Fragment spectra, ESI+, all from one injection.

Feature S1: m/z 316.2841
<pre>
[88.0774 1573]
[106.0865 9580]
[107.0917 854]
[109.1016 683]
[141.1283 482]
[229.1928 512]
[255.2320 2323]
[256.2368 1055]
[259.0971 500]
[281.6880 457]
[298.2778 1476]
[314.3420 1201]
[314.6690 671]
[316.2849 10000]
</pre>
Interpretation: Ion C18H38NO3+, likely [M+H]+ of C18H37NO3; structure open. Likely class: Fatty Acyls. Confidence 0.96. tR 6.2 min.
Peak formulas, by exact mass: 316.2849 C18H38NO3+ precursor; 255.2320 C16H31O2+; 141.1283 C9H17O+; 109.1016 C8H13+; 106.0865 C4H12NO2+
Candidates for C18H37NO3 [M+H]+, with the chance of each: N,N-bis(2-hydroxyethyl)tetradecanamide, CCCCCCCCCCCCCC(=O)N(CCO)CCO 0.45; something else 0.55

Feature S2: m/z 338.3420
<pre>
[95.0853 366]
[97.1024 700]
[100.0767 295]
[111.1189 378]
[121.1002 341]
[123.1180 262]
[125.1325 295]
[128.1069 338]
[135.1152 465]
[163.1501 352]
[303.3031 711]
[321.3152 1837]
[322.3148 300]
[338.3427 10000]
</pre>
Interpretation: Ion C22H44NO+, likely [M+H]+ of C22H43NO; structure open. Confidence 0.96. tR 8.6 min.
Peak formulas, by exact mass: 338.3427 C22H44NO+ precursor; 321.3152 C22H41O+; 303.3031 C22H39+; 128.1069 C7H14NO+; 125.1325 C9H17+; 121.1002 C9H13+; 100.0767 C5H10NO+; 95.0853 C7H11+

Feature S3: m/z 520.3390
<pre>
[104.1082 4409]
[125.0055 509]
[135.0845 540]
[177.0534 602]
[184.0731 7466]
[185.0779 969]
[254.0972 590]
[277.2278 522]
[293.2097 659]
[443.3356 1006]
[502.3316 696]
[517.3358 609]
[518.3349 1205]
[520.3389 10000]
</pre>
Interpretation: Level 3: LPC 18:2 | C26H50NO7P | [M+H]+. tR 5.9 min.
Peak formulas, by exact mass: 520.3389 C26H51NO7P+ precursor; 502.3316 C26H49NO6P+; 293.2097 C18H29O3+; 184.0731 C5H15NO4P+

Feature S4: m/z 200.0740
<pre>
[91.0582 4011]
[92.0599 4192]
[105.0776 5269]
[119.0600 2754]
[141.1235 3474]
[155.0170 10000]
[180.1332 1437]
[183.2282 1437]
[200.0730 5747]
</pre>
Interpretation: Ion C9H14NO2S+, likely [M+H]+ of C9H13NO2S; structure open. Confidence 0.91. tR 4.0 min.
Peak formulas, by exact mass: 200.0730 C9H14NO2S+ precursor; 155.0170 C7H7O2S+; 91.0582 C4H11S+
Candidates for C9H13NO2S [M+H]+, with the chance of each: Ethyl tosylamide, CCNS(=O)(=O)c1ccc(C)cc1 0.16; N-Ethyl-o-toluenesulfonamide, CCNS(=O)(=O)c1ccccc1C 0.06; N1,N1,4-trimethylbenzene-1-sulfonamide, Cc1ccc(S(=O)(=O)N(C)C)cc1 0.04; something else 0.74

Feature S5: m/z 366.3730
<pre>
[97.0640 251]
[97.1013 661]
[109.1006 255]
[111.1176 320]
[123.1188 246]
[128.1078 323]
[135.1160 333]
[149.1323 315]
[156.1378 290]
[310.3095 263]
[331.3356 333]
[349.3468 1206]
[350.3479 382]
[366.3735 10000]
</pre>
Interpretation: Ion C24H48NO+, likely [M+H]+ of C24H47NO; structure open. Likely class: Fatty Acyls. Confidence 0.93. tR 9.2 min.
Peak formulas, by exact mass: 366.3735 C24H48NO+ precursor; 349.3468 C24H45O+; 331.3356 C24H43+; 310.3095 C20H40NO+; 156.1378 C9H18NO+; 149.1323 C11H17+; 135.1160 C10H15+; 128.1078 C7H14NO+; 111.1176 C8H15+; 109.1006 C8H13+; 97.1013 C7H13+; 97.0640 C6H9O+

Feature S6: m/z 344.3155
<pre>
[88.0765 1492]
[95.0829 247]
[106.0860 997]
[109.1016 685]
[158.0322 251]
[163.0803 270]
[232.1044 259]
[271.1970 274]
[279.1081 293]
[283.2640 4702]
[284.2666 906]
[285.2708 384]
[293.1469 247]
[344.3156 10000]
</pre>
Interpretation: Ion C20H42NO3+, likely [M+H]+ of C20H41NO3; structure open. Likely class: Fatty Acyls. Confidence 0.98. tR 6.1 min.
Peak formulas, by exact mass: 344.3156 C20H42NO3+ precursor; 283.2640 C18H35O2+; 109.1016 C8H13+; 106.0860 C4H12NO2+; 88.0765 C4H10NO+
Candidates for C20H41NO3 [M+H]+, with the chance of each: N,N-bis(2-hydroxyethyl)hexadecanamide, CCCCCCCCCCCCCCCC(=O)N(CCO)CCO 0.38; something else 0.62

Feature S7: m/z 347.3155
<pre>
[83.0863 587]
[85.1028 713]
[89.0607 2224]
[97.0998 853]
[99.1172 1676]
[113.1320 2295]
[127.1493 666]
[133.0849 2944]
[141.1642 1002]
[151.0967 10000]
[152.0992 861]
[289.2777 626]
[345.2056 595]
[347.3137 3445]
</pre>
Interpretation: Ion C20H43O4+, likely [M+H]+ of C20H42O4; structure open. Likely class: Organooxygen compounds. Confidence 0.92. tR 7.2 min.
Peak formulas, by exact mass: 347.3137 C20H43O4+ precursor; 151.0967 C6H15O4+; 141.1642 C10H21+; 113.1320 C8H17+; 99.1172 C7H15+; 83.0863 C6H11+
Candidates for C20H42O4 [M+H]+, with the chance of each: 2-[2-(2-tetradecoxyethoxy)ethoxy]ethanol, CCCCCCCCCCCCCCOCCOCCOCCO 0.45; 1-[2-[2-(2-hexoxyethoxy)ethoxy]ethoxy]octane, CCCCCCCCOCCOCCOCCOCCCCCC 0.04; 2-[2-(2-tetradecan-5-yloxyethoxy)ethoxy]ethanol, CCCCCCCCCC(CCCC)OCCOCCOCCO 0.03; something else 0.48

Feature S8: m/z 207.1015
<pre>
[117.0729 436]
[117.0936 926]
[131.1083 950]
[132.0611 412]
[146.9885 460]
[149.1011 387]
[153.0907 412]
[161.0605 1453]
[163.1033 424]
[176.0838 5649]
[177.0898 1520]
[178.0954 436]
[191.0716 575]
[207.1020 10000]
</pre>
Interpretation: Composition C12H15O3+; not identified further. Confidence 0.96. tR 3.1 min.
Peak formulas, by exact mass: 207.1020 C12H15O3+ precursor; 176.0838 C11H12O2+•; 161.0605 C10H9O2+; 153.0907 C9H13O2+
Candidates, with the chance of each: 3,4,5-Trimethoxycinnamyl alcohol, COc1cc(C=CCO)cc(OC)c1OC as [M+H-H2O]+ 0.19; 6,8-dimethoxy-4-methyl-4H-chromene, COc1cc(OC)c2c(c1)C(C)C=CO2 as [M+H]+ 0.10; something else 0.71

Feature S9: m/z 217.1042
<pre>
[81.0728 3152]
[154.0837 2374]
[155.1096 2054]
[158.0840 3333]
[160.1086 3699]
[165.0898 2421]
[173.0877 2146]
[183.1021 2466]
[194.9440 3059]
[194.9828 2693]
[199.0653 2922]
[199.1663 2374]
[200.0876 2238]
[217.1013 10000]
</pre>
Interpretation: No confident match or formula. tR 2.1 min.

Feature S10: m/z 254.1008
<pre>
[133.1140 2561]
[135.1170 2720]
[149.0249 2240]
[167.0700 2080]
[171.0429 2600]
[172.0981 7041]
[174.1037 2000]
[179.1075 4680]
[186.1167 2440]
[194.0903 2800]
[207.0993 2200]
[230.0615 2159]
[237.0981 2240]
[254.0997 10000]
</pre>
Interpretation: Unknown. tR 3.3 min.

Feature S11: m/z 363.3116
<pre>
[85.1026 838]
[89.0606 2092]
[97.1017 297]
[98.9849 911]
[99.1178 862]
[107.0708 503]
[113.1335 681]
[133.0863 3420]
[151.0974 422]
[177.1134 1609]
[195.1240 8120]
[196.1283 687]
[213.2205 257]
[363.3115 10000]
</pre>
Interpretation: Formula C20H42O5, ion [M+H]+. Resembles 3,6,9,12-Tetraoxatetracosan-1-ol (CCCCCCCCCCCCOCCOCCOCCOCCO) but not peak for peak; possibly an isomer. The spectrum does not place double bonds or branches. tR 6.6 min.
Peak formulas, by exact mass: 363.3115 C20H43O5+ precursor; 213.2205 C14H29O+; 195.1240 C8H19O5+; 151.0974 C6H15O4+

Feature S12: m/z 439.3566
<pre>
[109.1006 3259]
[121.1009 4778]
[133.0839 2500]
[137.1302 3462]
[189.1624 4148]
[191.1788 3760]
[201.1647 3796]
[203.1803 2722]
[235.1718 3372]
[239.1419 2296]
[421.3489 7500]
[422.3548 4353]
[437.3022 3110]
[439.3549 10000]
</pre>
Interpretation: Composition C30H47O2+; not identified further. Confidence 1.00. tR 7.4 min.
Peak formulas, by exact mass: 439.3549 C30H47O2+ precursor; 422.3548 C30H46O+•; 421.3489 C30H45O+; 239.1419 C17H19O+; 203.1803 C15H23+; 201.1647 C15H21+; 191.1788 C14H23+; 121.1009 C9H13+; 109.1006 C8H13+
Candidates, with the chance of each: Oleanolic acid, CC1(C)CCC2(C(=O)O)CCC3(C)C(=CCC4C5(C)CCC(O)C(C)(C)C5CCC43C)C2C1 as [M+H-H2O]+ 0.13; CC1(C)CCC2(C(=O)O)CCC3(C)C(=CCC4C5(C)CC=CC(C)(C)C5CCC43C)C2C1 as [M+H]+ 0.04; something else 0.83

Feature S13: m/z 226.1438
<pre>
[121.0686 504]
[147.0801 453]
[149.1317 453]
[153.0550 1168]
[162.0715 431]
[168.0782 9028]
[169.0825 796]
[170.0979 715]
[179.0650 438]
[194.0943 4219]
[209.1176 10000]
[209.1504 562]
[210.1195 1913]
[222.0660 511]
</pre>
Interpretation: Ion C12H20NO3+, likely [M+NH4]+ of C12H16O3; structure open. Confidence 0.95. tR 5.0 min.
Peak formulas, by exact mass: 209.1176 C12H17O3+; 194.0943 C11H14O3+•; 168.0782 C9H12O3+•; 153.0550 C8H9O3+; 149.1317 C11H17+; 147.0801 C10H11O+
Candidates, with the chance of each: Elemicin, C=CCc1cc(OC)c(OC)c(OC)c1 as [M+NH4]+ 0.36; 3,4,5-Trimethoxyamphetamine, COc1cc(CC(C)N)cc(OC)c1OC as [M+H]+ 0.15; gamma-Asarone, C=CCc1cc(OC)c(OC)cc1OC as [M+NH4]+ 0.10; something else 0.39

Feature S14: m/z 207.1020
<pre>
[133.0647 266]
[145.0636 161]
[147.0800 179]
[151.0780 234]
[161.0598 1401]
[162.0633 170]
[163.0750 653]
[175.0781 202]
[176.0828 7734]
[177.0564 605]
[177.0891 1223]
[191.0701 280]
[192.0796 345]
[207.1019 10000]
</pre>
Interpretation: Composition C12H15O3+; not identified further. Confidence 1.00. tR 3.5 min.
Peak formulas, by exact mass: 207.1019 C12H15O3+ precursor; 176.0828 C11H12O2+•; 163.0750 C10H11O2+; 161.0598 C10H9O2+

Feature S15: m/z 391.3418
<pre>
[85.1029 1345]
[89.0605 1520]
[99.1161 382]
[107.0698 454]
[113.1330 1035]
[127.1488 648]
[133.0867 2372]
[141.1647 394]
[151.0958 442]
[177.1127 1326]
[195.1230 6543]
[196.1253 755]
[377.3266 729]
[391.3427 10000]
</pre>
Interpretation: Composition C22H47O5+; not identified further. Likely class: Organooxygen compounds. Confidence 1.00. tR 7.1 min.
Peak formulas, by exact mass: 391.3427 C22H47O5+ precursor; 377.3266 C21H45O5+; 195.1230 C8H19O5+; 151.0958 C6H15O4+; 141.1647 C10H21+; 127.1488 C9H19+; 113.1330 C8H17+; 107.0698 C4H11O3+; 99.1161 C7H15+

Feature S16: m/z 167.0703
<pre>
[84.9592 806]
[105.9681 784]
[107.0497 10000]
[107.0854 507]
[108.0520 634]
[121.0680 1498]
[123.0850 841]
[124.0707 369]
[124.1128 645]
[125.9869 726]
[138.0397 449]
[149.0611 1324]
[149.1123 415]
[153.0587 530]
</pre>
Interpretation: Ion C9H11O3+, likely [M+H]+ of C9H10O3; structure open. Confidence 0.92. tR 5.8 min.
Peak formulas, by exact mass: 107.0497 C7H7O+

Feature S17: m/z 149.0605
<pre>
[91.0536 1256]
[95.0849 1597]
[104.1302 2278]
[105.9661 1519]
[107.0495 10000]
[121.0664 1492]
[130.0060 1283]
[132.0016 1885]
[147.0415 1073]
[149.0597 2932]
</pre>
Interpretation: Ion C9H9O2+, likely [M+H]+ of C9H8O2; structure open. Confidence 0.97. tR 5.8 min.
Peak formulas, by exact mass: 149.0597 C9H9O2+ precursor; 107.0495 C7H7O+; 91.0536 C7H7+

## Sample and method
Organism: Homo sapiens
Mass spectrometer: maXis
Preparation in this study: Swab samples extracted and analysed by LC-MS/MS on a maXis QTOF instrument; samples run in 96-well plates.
Sample: material: skin of right hand
Study: Amazon skin and environmental samples
